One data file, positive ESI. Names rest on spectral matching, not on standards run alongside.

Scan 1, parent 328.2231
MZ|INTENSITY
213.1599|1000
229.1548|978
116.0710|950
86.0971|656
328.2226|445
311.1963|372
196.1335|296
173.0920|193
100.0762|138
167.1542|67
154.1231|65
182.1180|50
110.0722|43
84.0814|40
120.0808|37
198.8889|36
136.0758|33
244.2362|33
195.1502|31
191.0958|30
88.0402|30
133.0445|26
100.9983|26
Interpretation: Likely formula C16H29N3O4 ([M+H]+, ion C16H30N3O4+). Confidence 0.97. Eluted at 228 s.
Annotated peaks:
  86.0971 C5H12N+
  100.0762 C5H10NO+
  110.0722 C5H8N3+
  116.0710 C5H10NO2+
  154.1231 C9H16NO+
  167.1542 C10H19N2+
  173.0920 C7H13N2O3+
  182.1180 C10H16NO2+
  196.1335 C11H18NO2+
  213.1599 C11H21N2O2+
  229.1548 C11H21N2O3+ (C5H9NO lost)
  311.1963 C16H27N2O4+ (NH3 lost)
  328.2226 C16H30N3O4+ precursor
Ranked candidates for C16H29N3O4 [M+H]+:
  Val-Leu-Pro, CC(C)CC(NC(=O)C(N)C(C)C)C(=O)N1CCCC1C(=O)O, p=15%
  Val-Ile-Pro, CCC(C)C(NC(=O)C(N)C(C)C)C(=O)N1CCCC1C(=O)O, p=10%
  Ile-Val-Pro, CCC(C)C(N)C(=O)NC(C(=O)N1CCCC1C(=O)O)C(C)C, p=5%
  Leu-Val-Pro, CC(C)CC(N)C(=O)NC(C(=O)N1CCCC1C(=O)O)C(C)C, p=5%
  not listed, p=65%

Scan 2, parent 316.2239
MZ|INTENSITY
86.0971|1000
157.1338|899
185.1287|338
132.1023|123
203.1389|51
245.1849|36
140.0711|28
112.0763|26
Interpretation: Likely formula C15H29N3O4 ([M+H]+, ion C15H30N3O4+). Confidence 0.99. Eluted at 240 s.
Annotated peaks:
  86.0971 C5H12N+
  132.1023 C6H14NO2+
  157.1338 C8H17N2O+
  185.1287 C9H17N2O2+
  203.1389 C9H19N2O3+
Ranked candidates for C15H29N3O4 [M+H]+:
  Ala-Ile-Ile, CCC(C)C(NC(=O)C(NC(=O)C(C)N)C(C)CC)C(=O)O, p=8%
  Ala-Ile-Leu, CCC(C)C(NC(=O)C(C)N)C(=O)NC(CC(C)C)C(=O)O, p=6%
  Ala-Leu-Ile, CCC(C)C(NC(=O)C(CC(C)C)NC(=O)C(C)N)C(=O)O, p=5%
  Ala-Leu-Leu, CC(C)CC(NC(=O)C(CC(C)C)NC(=O)C(C)N)C(=O)O, p=3%
  not listed, p=78%

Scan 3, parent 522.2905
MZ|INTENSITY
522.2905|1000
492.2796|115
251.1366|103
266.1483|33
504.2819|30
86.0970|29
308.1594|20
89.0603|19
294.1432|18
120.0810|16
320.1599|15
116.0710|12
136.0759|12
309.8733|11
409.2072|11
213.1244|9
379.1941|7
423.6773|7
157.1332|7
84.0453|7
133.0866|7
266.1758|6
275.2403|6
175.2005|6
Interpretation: Likely formula C23H41N5O7 ([M+Na]+, ion C23H41N5NaO7+). Confidence 0.93. Eluted at 245 s.
Annotated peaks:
  84.0453 C4H6NO+
  86.0970 C5H12N+
  89.0603 C4H9O2+
  116.0710 C5H10NO2+
  120.0810 C8H10N+
  133.0866 C6H13O3+
  136.0759 C8H10NO+
  157.1332 C8H17N2O+
  213.1244 C10H17N2O3+
  266.1483 C11H21N3NaO3+
  266.1758 C15H24NO3+
  294.1432 C12H21N3NaO4+
  308.1594 C13H23N3NaO4+
  409.2072 C17H30N4NaO6+
  492.2796 C22H39N5NaO6+ (CH2O lost)
  504.2819 C23H39N5NaO6+ (H2O lost)
  522.2905 C23H41N5NaO7+ precursor

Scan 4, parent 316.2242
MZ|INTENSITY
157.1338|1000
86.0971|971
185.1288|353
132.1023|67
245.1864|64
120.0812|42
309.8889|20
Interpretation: Likely formula C15H29N3O4 ([M+H]+, ion C15H30N3O4+). Confidence 0.99. Eluted at 245 s.
Annotated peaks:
  86.0971 C5H12N+
  120.0812 C8H10N+
  132.1023 C6H14NO2+
  157.1338 C8H17N2O+
  185.1288 C9H17N2O2+
  245.1864 C12H25N2O3+ (C3H5NO lost)
Ranked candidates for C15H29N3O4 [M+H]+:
  Ala-Ile-Ile, CCC(C)C(NC(=O)C(NC(=O)C(C)N)C(C)CC)C(=O)O, p=8%
  Ala-Ile-Leu, CCC(C)C(NC(=O)C(C)N)C(=O)NC(CC(C)C)C(=O)O, p=6%
  Ala-Leu-Ile, CCC(C)C(NC(=O)C(CC(C)C)NC(=O)C(C)N)C(=O)O, p=5%
  Ala-Leu-Leu, CC(C)CC(NC(=O)C(CC(C)C)NC(=O)C(C)N)C(=O)O, p=3%
  not listed, p=78%

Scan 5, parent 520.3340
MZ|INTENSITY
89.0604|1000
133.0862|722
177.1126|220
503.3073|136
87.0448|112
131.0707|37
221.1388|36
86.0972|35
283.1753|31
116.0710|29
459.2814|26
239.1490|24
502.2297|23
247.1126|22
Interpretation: Putatively undecaethylene glycol (C22H46O12, [M+NH4]+): OCCOCCOCCOCCOCCOCCOCCOCCOCCOCCOCCO. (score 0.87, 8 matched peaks). Eluted at 251 s.
Annotated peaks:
  87.0448 C4H7O2+
  89.0604 C4H9O2+
  131.0707 C6H11O3+
  133.0862 C6H13O3+
  177.1126 C8H17O4+
  221.1388 C10H21O5+
  503.3073 C22H47O12+ (NH3 lost)

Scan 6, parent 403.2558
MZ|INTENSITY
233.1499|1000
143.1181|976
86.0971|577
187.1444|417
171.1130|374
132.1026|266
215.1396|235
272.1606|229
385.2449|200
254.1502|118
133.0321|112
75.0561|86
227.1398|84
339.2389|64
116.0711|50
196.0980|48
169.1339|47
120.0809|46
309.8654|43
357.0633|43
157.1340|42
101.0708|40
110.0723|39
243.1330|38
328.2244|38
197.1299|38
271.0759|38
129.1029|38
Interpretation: Likely formula C18H34N4O6 ([M+H]+, ion C18H35N4O6+). Confidence 0.97. Eluted at 251 s.
Annotated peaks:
  75.0561 C2H7N2O+
  86.0971 C5H12N+
  116.0711 C5H10NO2+
  120.0809 C8H10N+
  132.1026 C6H14NO2+
  143.1181 C7H15N2O+
  157.1340 C8H17N2O+
  169.1339 C9H17N2O+
  171.1130 C8H15N2O2+
  187.1444 C9H19N2O2+
  196.0980 C10H14NO3+
  215.1396 C10H19N2O3+
  227.1398 C11H19N2O3+
  233.1499 C10H21N2O4+
  254.1502 C12H20N3O3+
  272.1606 C12H22N3O4+
  339.2389 C17H31N4O3+ (CH2O2 + H2O lost)
  385.2449 C18H33N4O5+ (H2O lost)

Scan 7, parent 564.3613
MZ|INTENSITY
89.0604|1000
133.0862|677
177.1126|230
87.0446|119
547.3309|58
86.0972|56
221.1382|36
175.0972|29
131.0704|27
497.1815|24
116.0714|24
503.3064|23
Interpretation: Composition C24H54NO13+; not identified further. Confidence 1.00. Eluted at 260 s.
Annotated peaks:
  87.0446 C4H7O2+
  89.0604 C4H9O2+
  133.0862 C6H13O3+
  177.1126 C8H17O4+

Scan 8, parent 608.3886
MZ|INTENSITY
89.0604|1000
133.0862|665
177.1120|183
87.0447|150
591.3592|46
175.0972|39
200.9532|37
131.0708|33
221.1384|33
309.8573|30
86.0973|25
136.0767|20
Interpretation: [M+NH4]+ of C26H54O14. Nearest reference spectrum HO-PEG13-OH, OCCOCCOCCOCCOCCOCCOCCOCCOCCOCCOCCOCCOCCO; the fit is partial, so an isomer is as likely. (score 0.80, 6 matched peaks). Eluted at 267 s.
Annotated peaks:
  87.0447 C4H7O2+
  89.0604 C4H9O2+
  133.0862 C6H13O3+
  177.1120 C8H17O4+
  221.1384 C10H21O5+

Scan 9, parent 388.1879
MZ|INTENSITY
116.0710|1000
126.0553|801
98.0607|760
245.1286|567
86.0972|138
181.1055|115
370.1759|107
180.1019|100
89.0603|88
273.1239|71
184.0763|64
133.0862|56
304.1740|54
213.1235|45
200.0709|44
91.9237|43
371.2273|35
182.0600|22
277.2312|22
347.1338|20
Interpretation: Likely formula C20H25N3O5 ([M+H]+, ion C20H26N3O5+). Confidence 0.97. Eluted at 285 s.
Annotated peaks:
  86.0972 C5H12N+
  98.0607 C5H8NO+
  116.0710 C5H10NO2+
  126.0553 C6H8NO2+
  180.1019 C10H14NO2+
  184.0763 C12H10NO+
  200.0709 C12H10NO2+
  213.1235 C10H17N2O3+
  245.1286 C14H17N2O2+
  273.1239 C15H17N2O3+
  370.1759 C20H24N3O4+ (H2O lost)
Ranked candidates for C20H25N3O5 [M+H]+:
  O=CN1CCCC1C(=O)NC(Cc1ccccc1)C(=O)N1CCCC1C(=O)O (in silico), p=20%
  not listed, p=80%

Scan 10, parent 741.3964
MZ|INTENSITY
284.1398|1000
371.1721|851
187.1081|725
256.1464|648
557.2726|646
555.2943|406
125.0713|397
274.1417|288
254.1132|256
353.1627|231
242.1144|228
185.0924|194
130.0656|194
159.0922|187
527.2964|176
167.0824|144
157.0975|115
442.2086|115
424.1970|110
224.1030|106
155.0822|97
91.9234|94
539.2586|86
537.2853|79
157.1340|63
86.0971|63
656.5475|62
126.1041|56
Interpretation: Likely formula C36H52N8O9 ([M+H]+, ion C36H53N8O9+). Confidence 0.96. Eluted at 293 s.
Annotated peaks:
  86.0971 C5H12N+
  125.0713 C6H9N2O+
  130.0656 C9H8N+
  155.0822 C7H11N2O2+
  157.0975 C7H13N2O2+
  157.1340 C8H17N2O+
  159.0922 C10H11N2+
  167.0824 C8H11N2O2+
  185.0924 C8H13N2O3+
  187.1081 C8H15N2O3+
  224.1030 C10H14N3O3+
  284.1398 C16H18N3O2+
  353.1627 C19H21N4O3+
  539.2586 C22H35N8O8+
  557.2726 C27H37N6O7+
Ranked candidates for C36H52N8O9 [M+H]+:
  CCC(C)C(NC(=O)C(C)N)C(=O)N1CCCC1C(=O)NC(Cc1c[nH]c2ccccc12)C(=O)NC(CO)C(=O)N1CCCC1C(=O)NC(C)C(=O)O (in silico), p=12%
  not listed, p=88%

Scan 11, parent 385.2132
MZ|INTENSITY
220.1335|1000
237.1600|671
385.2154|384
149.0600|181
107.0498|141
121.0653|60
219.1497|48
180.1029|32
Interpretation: Composition C22H29N2O4+; not identified further. Confidence 0.98. Eluted at 301 s.
Annotated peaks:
  107.0498 C7H7O+
  121.0653 C8H9O+
  149.0600 C9H9O2+
  219.1497 C13H19N2O+
  220.1335 C13H18NO2+
  237.1600 C13H21N2O2+
  385.2154 C22H29N2O4+ precursor

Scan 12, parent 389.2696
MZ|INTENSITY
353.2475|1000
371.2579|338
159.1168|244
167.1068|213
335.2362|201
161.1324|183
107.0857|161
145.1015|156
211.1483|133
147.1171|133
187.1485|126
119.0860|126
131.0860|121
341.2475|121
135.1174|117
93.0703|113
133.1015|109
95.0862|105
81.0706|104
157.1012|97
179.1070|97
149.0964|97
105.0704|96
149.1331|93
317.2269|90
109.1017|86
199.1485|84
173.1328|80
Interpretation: Composition C24H37O4+; not identified further. Likely class: Steroids and steroid derivatives. Confidence 1.00. Eluted at 320 s.
Annotated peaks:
  81.0706 C6H9+
  93.0703 C7H9+
  95.0862 C7H11+
  105.0704 C8H9+
  107.0857 C8H11+
  109.1017 C8H13+
  119.0860 C9H11+
  131.0860 C10H11+
  133.1015 C10H13+
  135.1174 C10H15+
  145.1015 C11H13+
  147.1171 C11H15+
  149.0964 C10H13O+
  149.1331 C11H17+
  157.1012 C12H13+
  159.1168 C12H15+
  161.1324 C12H17+
  167.1068 C10H15O2+
  173.1328 C13H17+
  179.1070 C11H15O2+
  187.1485 C14H19+
  199.1485 C15H19+
  211.1483 C16H19+
  317.2269 C24H29+ (H8O4 lost)
  335.2362 C24H31O+ (3 H2O lost)
  341.2475 C23H33O2+ (CH4O2 lost)
  353.2475 C24H33O2+ (2 H2O lost)
  371.2579 C24H35O3+ (H2O lost)

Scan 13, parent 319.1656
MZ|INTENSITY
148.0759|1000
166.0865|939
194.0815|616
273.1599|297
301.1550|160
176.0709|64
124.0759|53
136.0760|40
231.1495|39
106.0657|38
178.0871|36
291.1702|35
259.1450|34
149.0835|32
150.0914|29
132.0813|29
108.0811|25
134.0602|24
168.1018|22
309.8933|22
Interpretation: Likely formula C17H22N2O4 ([M+H]+, ion C17H23N2O4+). Confidence 0.94. Eluted at 325 s.
Annotated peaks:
  124.0759 C7H10NO+
  148.0759 C9H10NO+
  166.0865 C9H12NO2+
  176.0709 C10H10NO2+
  194.0815 C10H12NO3+
  273.1599 C16H21N2O2+ (CH2O2 lost)
  301.1550 C17H21N2O3+ (H2O lost)

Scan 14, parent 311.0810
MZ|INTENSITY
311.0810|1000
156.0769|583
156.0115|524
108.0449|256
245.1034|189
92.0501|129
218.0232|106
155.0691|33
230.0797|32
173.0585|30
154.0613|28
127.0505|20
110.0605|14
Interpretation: Putatively Sulfadimethoxine (C12H14N4O4S, [M+H]+): COc1cc(NS(=O)(=O)c2ccc(N)cc2)nc(OC)n1. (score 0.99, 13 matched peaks). Eluted at 333 s.
Annotated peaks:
  92.0501 C6H6N+
  108.0449 C6H6NO+
  110.0605 C6H8NO+
  127.0505 C5H7N2O2+
  154.0613 C6H8N3O2+
  156.0115 C6H6NO2S+
  156.0769 C6H10N3O2+
  218.0232 C6H8N3O4S+ (C6H7N lost)
  245.1034 C12H13N4O2+ (H2O2S lost)
  311.0810 C12H15N4O4S+ precursor

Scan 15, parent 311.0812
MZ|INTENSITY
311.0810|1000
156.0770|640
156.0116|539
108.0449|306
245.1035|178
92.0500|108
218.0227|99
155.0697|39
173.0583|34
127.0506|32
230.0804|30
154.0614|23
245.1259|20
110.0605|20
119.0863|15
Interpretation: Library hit: Sulfadimethoxine; C12H14N4O4S; [M+H]+; c1(S(=O)(=O)Nc2cc(OC)nc(OC)n2)ccc(N)cc1. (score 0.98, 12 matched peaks). Eluted at 338 s.
Annotated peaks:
  92.0500 C6H6N+
  108.0449 C6H6NO+
  110.0605 C6H8NO+
  127.0506 C5H7N2O2+
  154.0614 C6H8N3O2+
  156.0116 C6H6NO2S+
  156.0770 C6H10N3O2+
  218.0227 C6H8N3O4S+ (C6H7N lost)
  245.1035 C12H13N4O2+ (H2O2S lost)
  311.0810 C12H15N4O4S+ precursor

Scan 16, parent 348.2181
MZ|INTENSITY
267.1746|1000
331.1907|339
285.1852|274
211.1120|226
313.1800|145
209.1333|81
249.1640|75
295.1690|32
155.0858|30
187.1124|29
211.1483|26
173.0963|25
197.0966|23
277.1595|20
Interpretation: Likely formula C20H26O4 ([M+NH4]+, ion C20H30NO4+). Confidence 0.99. Eluted at 347 s.
Annotated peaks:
  249.1640 C19H21+ (CH9NO4 lost)
  267.1746 C19H23O+ (CH7NO3 lost)
  285.1852 C19H25O2+ (CH5NO2 lost)
  313.1800 C20H25O3+ (H2O + NH3 lost)
  331.1907 C20H27O4+ (NH3 lost)
Ranked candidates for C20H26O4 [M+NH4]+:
  C=C(CO)c1ccc2c(c1)C(O)CC1C(C)(C(=O)O)CCCC21C, p=7%
  15-Hydroxy-7-oxodehydroabietic acid, CC(C)(O)c1ccc2c(c1)C(=O)CC1C(C)(C(=O)O)CCCC21C, p=3%
  not listed, p=90%

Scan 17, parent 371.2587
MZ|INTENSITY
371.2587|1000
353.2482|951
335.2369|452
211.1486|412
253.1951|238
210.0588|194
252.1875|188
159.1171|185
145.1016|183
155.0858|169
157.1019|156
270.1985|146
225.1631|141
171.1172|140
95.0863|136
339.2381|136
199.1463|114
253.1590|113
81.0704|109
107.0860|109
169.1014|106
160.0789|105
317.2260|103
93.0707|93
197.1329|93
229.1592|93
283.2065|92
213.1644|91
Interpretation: Composition C24H35O3+; not identified further. Confidence 0.99. Eluted at 355 s.
Annotated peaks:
  81.0704 C6H9+
  93.0707 C7H9+
  95.0863 C7H11+
  107.0860 C8H11+
  145.1016 C11H13+
  155.0858 C12H11+
  157.1019 C12H13+
  159.1171 C12H15+
  169.1014 C13H13+
  171.1172 C13H15+
  197.1329 C15H17+
  211.1486 C16H19+
  213.1644 C16H21+
  229.1592 C16H21O+
  252.1875 C19H24+•
  253.1590 C18H21O+
  253.1951 C19H25+
  270.1985 C19H26O+•
  283.2065 C20H27O+ (C4H8O2 lost)
  317.2260 C24H29+ (3 H2O lost)
  335.2369 C24H31O+ (2 H2O lost)
  353.2482 C24H33O2+ (H2O lost)
  371.2587 C24H35O3+ precursor

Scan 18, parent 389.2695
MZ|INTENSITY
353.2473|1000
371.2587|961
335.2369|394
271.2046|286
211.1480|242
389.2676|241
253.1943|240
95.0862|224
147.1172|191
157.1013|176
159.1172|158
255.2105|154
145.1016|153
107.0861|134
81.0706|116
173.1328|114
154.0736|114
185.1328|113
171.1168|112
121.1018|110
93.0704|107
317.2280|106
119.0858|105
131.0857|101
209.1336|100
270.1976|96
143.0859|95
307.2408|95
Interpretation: Composition C24H37O4+; not identified further. Likely class: Steroids and steroid derivatives. Confidence 1.00. Eluted at 355 s.
Annotated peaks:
  81.0706 C6H9+
  93.0704 C7H9+
  95.0862 C7H11+
  107.0861 C8H11+
  119.0858 C9H11+
  121.1018 C9H13+
  131.0857 C10H11+
  143.0859 C11H11+
  145.1016 C11H13+
  147.1172 C11H15+
  157.1013 C12H13+
  159.1172 C12H15+
  171.1168 C13H15+
  173.1328 C13H17+
  185.1328 C14H17+
  209.1336 C16H17+
  211.1480 C16H19+
  255.2105 C19H27+
  317.2280 C24H29+ (H8O4 lost)
  335.2369 C24H31O+ (3 H2O lost)
  353.2473 C24H33O2+ (2 H2O lost)
  371.2587 C24H35O3+ (H2O lost)
  389.2676 C24H37O4+ precursor

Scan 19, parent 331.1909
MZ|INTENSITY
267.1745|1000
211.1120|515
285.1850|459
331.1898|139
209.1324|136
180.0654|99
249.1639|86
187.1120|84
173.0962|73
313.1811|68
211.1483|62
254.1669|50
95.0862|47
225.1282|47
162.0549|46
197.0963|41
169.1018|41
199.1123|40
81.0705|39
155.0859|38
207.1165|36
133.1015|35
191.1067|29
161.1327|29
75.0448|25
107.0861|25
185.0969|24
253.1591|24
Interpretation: Composition C20H27O4+; not identified further. Confidence 1.00. Eluted at 358 s.
Annotated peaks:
  95.0862 C7H11+
  169.1018 C13H13+
  173.0962 C12H13O+
  187.1120 C13H15O+
  197.0963 C14H13O+
  209.1324 C16H17+
  211.1120 C15H15O+
  211.1483 C16H19+
  225.1282 C16H17O+
  249.1639 C19H21+ (CH6O4 lost)
  267.1745 C19H23O+ (CH2O2 + H2O lost)
  285.1850 C19H25O2+ (CH2O2 lost)
  313.1811 C20H25O3+ (H2O lost)
  331.1898 C20H27O4+ precursor

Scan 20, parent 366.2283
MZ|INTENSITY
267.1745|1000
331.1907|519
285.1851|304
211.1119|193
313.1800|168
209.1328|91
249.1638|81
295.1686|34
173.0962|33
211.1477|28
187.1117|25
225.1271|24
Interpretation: Likely formula C20H28O5 ([M+NH4]+, ion C20H32NO5+). Confidence 0.98. Eluted at 359 s.
Annotated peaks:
  249.1638 C19H21+
  267.1745 C19H23O+ (CH9NO4 lost)
  285.1851 C19H25O2+ (CH7NO3 lost)
  313.1800 C20H25O3+ (2 H2O + NH3 lost)
  331.1907 C20H27O4+ (H2O + NH3 lost)

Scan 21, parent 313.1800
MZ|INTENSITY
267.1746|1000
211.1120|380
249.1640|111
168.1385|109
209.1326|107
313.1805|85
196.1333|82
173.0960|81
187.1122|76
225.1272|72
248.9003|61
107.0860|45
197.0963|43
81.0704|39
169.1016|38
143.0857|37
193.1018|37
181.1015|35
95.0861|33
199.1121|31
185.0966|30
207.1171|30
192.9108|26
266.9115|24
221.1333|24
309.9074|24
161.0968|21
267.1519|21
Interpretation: Composition C20H25O3+; not identified further. Confidence 1.00. Eluted at 360 s.
Annotated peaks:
  107.0860 C8H11+
  173.0960 C12H13O+
  187.1122 C13H15O+
  197.0963 C14H13O+
  209.1326 C16H17+
  211.1120 C15H15O+
  225.1272 C16H17O+ (C4H8O2 lost)
  249.1640 C19H21+ (CH2O2 + H2O lost)
  267.1746 C19H23O+ (CH2O2 lost)
  313.1805 C20H25O3+ precursor

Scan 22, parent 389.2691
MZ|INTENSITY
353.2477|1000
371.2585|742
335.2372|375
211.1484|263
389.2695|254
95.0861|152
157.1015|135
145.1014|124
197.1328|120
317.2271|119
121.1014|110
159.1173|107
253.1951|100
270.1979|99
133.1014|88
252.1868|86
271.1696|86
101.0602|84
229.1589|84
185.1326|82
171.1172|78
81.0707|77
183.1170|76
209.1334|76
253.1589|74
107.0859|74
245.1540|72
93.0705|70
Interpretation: Composition C24H37O4+; not identified further. Confidence 1.00. Eluted at 361 s.
Annotated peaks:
  81.0707 C6H9+
  93.0705 C7H9+
  95.0861 C7H11+
  101.0602 C5H9O2+
  107.0859 C8H11+
  121.1014 C9H13+
  133.1014 C10H13+
  145.1014 C11H13+
  157.1015 C12H13+
  159.1173 C12H15+
  171.1172 C13H15+
  183.1170 C14H15+
  185.1326 C14H17+
  197.1328 C15H17+
  209.1334 C16H17+
  211.1484 C16H19+
  229.1589 C16H21O+
  245.1540 C16H21O2+
  253.1951 C19H25+
  271.1696 C18H23O2+
  317.2271 C24H29+ (H8O4 lost)
  335.2372 C24H31O+ (3 H2O lost)
  353.2477 C24H33O2+ (2 H2O lost)
  371.2585 C24H35O3+ (H2O lost)
  389.2695 C24H37O4+ precursor

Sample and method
Source: Mus musculus
Mass spectrometer: Q Exactive
Health: healthy
Method: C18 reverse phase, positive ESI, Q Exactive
Extract: methanol-water (4:1)
Material: feces
Treatment: iron-deficient diet
Time: day 75
Study: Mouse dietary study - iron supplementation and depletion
